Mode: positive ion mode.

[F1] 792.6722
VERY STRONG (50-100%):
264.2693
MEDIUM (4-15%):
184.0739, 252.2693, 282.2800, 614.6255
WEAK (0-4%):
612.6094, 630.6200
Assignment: C48H90NO7+; most likely C48H91NO8 as [M+H-H2O]+. No structure assigned. Likely class: Sphingolipids. Eluted at 1168 s.
Annotated peaks: 614.6255 C42H80NO+; 282.2800 C18H36NO+; 264.2693 C18H34N+; 252.2693 C17H34N+

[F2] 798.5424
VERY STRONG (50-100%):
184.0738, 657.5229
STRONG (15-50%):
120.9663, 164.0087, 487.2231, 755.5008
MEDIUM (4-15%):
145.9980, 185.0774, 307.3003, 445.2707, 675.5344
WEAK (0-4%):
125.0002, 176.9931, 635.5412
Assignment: Composition C45H78NNaO7P+; not identified further. Likely class: Glycerophospholipids. Eluted at 1284 s.
Annotated peaks: 755.5008 C43H73NaO7P+ (C2H5N lost); 657.5229 C43H70NaO3+; 487.2231 C25H37NaO6P+; 445.2707 C21H43NaO6P+; 307.3003 C21H39O+; 164.0087 C2H8NNaO4P+; 145.9980 C2H6NNaO3P+

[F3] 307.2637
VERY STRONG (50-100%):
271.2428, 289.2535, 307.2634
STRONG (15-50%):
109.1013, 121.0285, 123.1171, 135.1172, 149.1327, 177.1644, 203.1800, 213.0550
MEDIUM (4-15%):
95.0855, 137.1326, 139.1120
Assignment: C20H35O2+; most likely C20H34O2 as [M+H]+. No structure assigned. Eluted at 456 s.
Annotated peaks: 307.2634 C20H35O2+ precursor; 289.2535 C20H33O+ (H2O lost); 271.2428 C20H31+ (2 H2O lost); 203.1800 C15H23+; 177.1644 C13H21+; 149.1327 C11H17+; 139.1120 C9H15O+; 137.1326 C10H17+; 135.1172 C10H15+; 123.1171 C9H15+; 109.1013 C8H13+; 95.0855 C7H11+

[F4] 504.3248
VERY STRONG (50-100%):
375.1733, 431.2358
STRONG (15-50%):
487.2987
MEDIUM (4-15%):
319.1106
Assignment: Ion formula probably C29H47NO4P+. Eluted at 306 s.
Annotated peaks: 487.2987 C29H44O4P+ (NH3 lost); 431.2358 C25H36O4P+ (C4H11N lost); 375.1733 C21H28O4P+; 319.1106 C17H20O4P+

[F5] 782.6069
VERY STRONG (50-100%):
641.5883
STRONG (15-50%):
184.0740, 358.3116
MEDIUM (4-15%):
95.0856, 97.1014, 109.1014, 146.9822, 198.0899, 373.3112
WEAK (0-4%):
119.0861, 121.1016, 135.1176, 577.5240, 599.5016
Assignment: Composition C45H85NO7P+; not identified further. Likely class: Glycerophospholipids. Eluted at 1365 s.
Annotated peaks: 641.5883 C43H77O3+; 373.3112 C25H41O2+; 358.3116 C24H40NO+; 198.0899 C6H17NO4P+; 184.0740 C5H15NO4P+; 109.1014 C8H13+; 97.1014 C7H13+; 95.0856 C7H11+

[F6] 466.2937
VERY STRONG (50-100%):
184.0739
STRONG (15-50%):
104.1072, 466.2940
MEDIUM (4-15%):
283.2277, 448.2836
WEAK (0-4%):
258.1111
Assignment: [M+H]+ of LPC 14:1, C22H44NO7P (rule-based lipid annotation). Eluted at 307 s.
Annotated peaks: 466.2940 C22H45NO7P+ precursor; 448.2836 C22H43NO6P+ (H2O lost); 283.2277 C17H31O3+; 184.0739 C5H15NO4P+; 104.1072 C5H14NO+

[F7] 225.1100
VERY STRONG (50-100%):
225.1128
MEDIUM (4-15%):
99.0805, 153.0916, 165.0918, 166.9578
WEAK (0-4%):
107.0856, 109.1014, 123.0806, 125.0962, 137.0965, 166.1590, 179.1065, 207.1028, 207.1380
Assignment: Composition C12H17O4+; not identified further. Eluted at 197 s.
Annotated peaks: 225.1128 C12H17O4+ precursor; 207.1028 C12H15O3+ (H2O lost); 179.1065 C11H15O2+ (CH2O2 lost); 165.0918 C10H13O2+ (C2H4O2 lost); 153.0916 C9H13O2+ (C3H4O2 lost); 137.0965 C9H13O+ (C3H4O3 lost); 125.0962 C8H13O+; 123.0806 C8H11O+; 109.1014 C8H13+; 107.0856 C8H11+; 99.0805 C6H11O+

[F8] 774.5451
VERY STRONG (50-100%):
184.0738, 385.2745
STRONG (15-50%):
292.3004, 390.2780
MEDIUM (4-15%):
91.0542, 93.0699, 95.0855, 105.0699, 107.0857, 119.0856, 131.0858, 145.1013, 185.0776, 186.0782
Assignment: Composition C45H77NO7P+; not identified further. Likely class: Glycerophospholipids. Eluted at 1180 s.
Annotated peaks: 390.2780 C20H41NO4P+; 385.2745 C25H37O3+; 292.3004 C20H38N+; 184.0738 C5H15NO4P+; 145.1013 C11H13+; 131.0858 C10H11+; 119.0856 C9H11+; 107.0857 C8H11+; 105.0699 C8H9+; 95.0855 C7H11+; 93.0699 C7H9+; 91.0542 C7H7+

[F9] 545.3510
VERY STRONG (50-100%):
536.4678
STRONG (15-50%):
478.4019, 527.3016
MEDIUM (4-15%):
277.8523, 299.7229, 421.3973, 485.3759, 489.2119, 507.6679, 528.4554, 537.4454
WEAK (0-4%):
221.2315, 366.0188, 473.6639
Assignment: Unassigned. Eluted at 313 s.

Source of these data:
Source: Homo sapiens
Acquired on: LTQ Velos ETD
Clinical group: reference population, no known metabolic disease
Material: cerebrospinal fluid
Method: LC-MS/MS lipidomics, positive mode
Study: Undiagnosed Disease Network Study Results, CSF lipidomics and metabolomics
